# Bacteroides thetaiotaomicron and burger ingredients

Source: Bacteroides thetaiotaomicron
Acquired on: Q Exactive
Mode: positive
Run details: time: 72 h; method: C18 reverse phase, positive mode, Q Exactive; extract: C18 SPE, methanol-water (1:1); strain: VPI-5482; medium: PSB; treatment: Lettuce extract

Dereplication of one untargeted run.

{"spectrum": 1, "parentMz": 657.4576, "precursorCharge": "1+", "rtSec": 514, "mz_values": [275.2008,195.1381,213.1485,81.0701,149.1326,133.1012,293.2113,159.1170,93.0700,107.0856,67.0546,135.1169,119.0856,95.0856,147.1169,177.1275,105.0700,121.1012,257.1902,149.0963,131.0856,79.0545,145.1013,91.0543,83.0857,69.0703,109.1013,239.1796,97.0649,117.0699,163.1118,235.1695,173.1325,55.0548,97.1013,125.0962], "intensity_values": [100,78,32,30,29,28,23,21,20,19,18,15,15,15,12,12,12,12,11,11,10,10,9,9,9,8,8,7,7,6,6,5,5,5,4,4], "annotation": ["C18H27O2+","C12H19O2+","C12H21O3+","C6H9+","C11H17+","C10H13+","C18H29O3+","C12H15+","C7H9+","C8H11+","C5H7+","C10H15+","C9H11+","C7H11+","C11H15+","C12H17O+","C8H9+","C9H13+","C18H25O+","C10H13O+","C10H11+","C6H7+","C11H13+","C7H7+","C6H11+","C5H9+","C8H13+","C18H23+","C6H9O+","C9H9+","C11H15O+","C15H23O2+","C13H17+","C4H7+","C7H13+","C8H13O+"]}
Composition C36H65O10+; not identified further. Class: Fatty Acyls. (p = 0.98)

{"spectrum": 2, "parentMz": 275.2007, "precursorCharge": "1+", "rtSec": 515, "mz_values": [275.2009,133.1013,105.0700,119.0856,147.1169,91.0543,81.0701,107.0856,145.1013,93.0700,257.1903,131.0856,95.0856,159.1170,67.0546,79.0545,121.1013,239.1798,173.1326,161.1327,163.1119,149.0963,69.0703,109.1013,55.0548,117.0699,83.0858,229.1952,171.1170,135.0806,109.0649,157.1013,197.1327,151.1117,135.1168,97.0649], "intensity_values": [100,40,29,27,18,15,14,12,12,11,11,10,9,9,8,8,7,7,7,7,6,6,6,5,5,4,4,4,4,4,3,3,3,3,3,3], "annotation": ["precursor","C10H13+","C8H9+","C9H11+","C11H15+","C7H7+","C6H9+","C8H11+","C11H13+","C7H9+","C18H25O+","C10H11+","C7H11+","C12H15+","C5H7+","C6H7+","C9H13+","C18H23+","C13H17+","C12H17+","C11H15O+","C10H13O+","C5H9+","C8H13+","C4H7+","C9H9+","C6H11+","C17H25+","C13H15+","C9H11O+","C7H9O+","C12H13+","C15H17+","C10H15O+","C10H15+","C6H9O+"]}
Composition C18H27O2+; not identified further. Possibly formed in the source. (p = 1.00)

{"spectrum": 3, "parentMz": 621.4363, "precursorCharge": "1+", "rtSec": 515, "mz_values": [275.2009,133.1013,81.0701,293.2112,119.0857,93.0700,107.0856,95.0856,105.0700,147.1169,67.0546,159.1171,195.1380,145.1013,257.1903,121.1012,149.0963,69.0703,131.0856,79.0545,83.0857,91.0543,135.1169,109.1013,149.1326,125.0962,239.1799,173.1325,235.1695,97.1013,163.1119,55.0548,171.1169,109.0649,97.0649,161.1327], "intensity_values": [100,25,24,24,18,18,18,17,16,15,14,14,13,13,11,11,11,11,10,10,10,10,9,9,9,7,7,7,7,7,7,6,6,6,6,5], "annotation": ["C18H27O2+","C10H13+","C6H9+","C18H29O3+","C9H11+","C7H9+","C8H11+","C7H11+","C8H9+","C11H15+","C5H7+","C12H15+","C12H19O2+","C11H13+","C18H25O+","C9H13+","C10H13O+","C5H9+","C10H11+","C6H7+","C6H11+","C7H7+","C10H15+","C8H13+","C11H17+","C8H13O+","C18H23+","C13H17+","C15H23O2+","C7H13+","C11H15O+","C4H7+","C13H15+","C7H9O+","C6H9O+","C12H17+"]}
Composition C36H61O8+; not identified further. (p = 0.98)

{"spectrum": 4, "parentMz": 257.1900, "precursorCharge": "1+", "rtSec": 517, "mz_values": [257.1903,145.1013,239.1797,159.1170,131.0856,157.1014,171.1170,197.1326,173.1326,183.1170,169.1013,117.0699,143.0856,81.0701,95.0856,129.0699,67.0546,119.0857,133.1013,105.0700,91.0543,211.1482,147.1168,155.0858,175.1119,93.0700,229.1952,107.0857,187.1121,109.1013,185.1326,79.0544,213.1638,201.1275,199.1483,215.1434], "intensity_values": [100,76,44,41,40,30,24,17,16,16,15,14,13,12,11,10,9,8,8,6,6,6,6,6,5,5,5,4,4,4,4,4,4,4,3,3], "annotation": ["precursor","C11H13+","C18H23+","C12H15+","C10H11+","C12H13+","C13H15+","C15H17+","C13H17+","C14H15+","C13H13+","C9H9+","C11H11+","C6H9+","C7H11+","C10H9+","C5H7+","C9H11+","C10H13+","C8H9+","C7H7+","C16H19+","C11H15+","C12H11+","C12H15O+","C7H9+","C17H25+","C8H11+","C13H15O+","C8H13+","C14H17+","C6H7+","C16H21+","C14H17O+","C15H19+","C15H19O+"]}
Composition C18H25O+; not identified further. (p = 1.00)

{"spectrum": 5, "parentMz": 469.3305, "precursorCharge": "1+", "rtSec": 517, "mz_values": [469.3320,433.3096,451.3210,171.1171,185.1325,157.1013,95.0858,81.0701,183.1167,67.0547,143.0859,197.1321,69.0703,131.0860,145.1011,155.0857,169.1019,93.0702,55.0548,119.0855,195.1173,415.2993,133.1013,107.0855,79.0545,105.0701,159.1173,129.0700,109.1015,209.1328,83.0858,121.1014,181.1015,97.1013,211.1484,223.1486], "intensity_values": [100,43,40,36,32,31,31,30,28,26,23,23,21,21,20,19,19,18,18,17,17,17,16,15,15,15,14,14,14,13,13,12,12,12,12,12], "annotation": ["precursor","C30H41O2+","C30H43O3+","C13H15+","C14H17+","C12H13+","C7H11+","C6H9+","C14H15+","C5H7+","C11H11+","C15H17+","C5H9+","C10H11+","C11H13+","C12H11+","C13H13+","C7H9+","C4H7+","C9H11+","C15H15+","C30H39O+","C10H13+","C8H11+","C6H7+","C8H9+","C12H15+","C10H9+","C8H13+","C16H17+","C6H11+","C9H13+","C14H13+","C7H13+","C16H19+","C17H19+"]}
Best ion formula, uncertain: C30H45O4+. (p = 0.76)
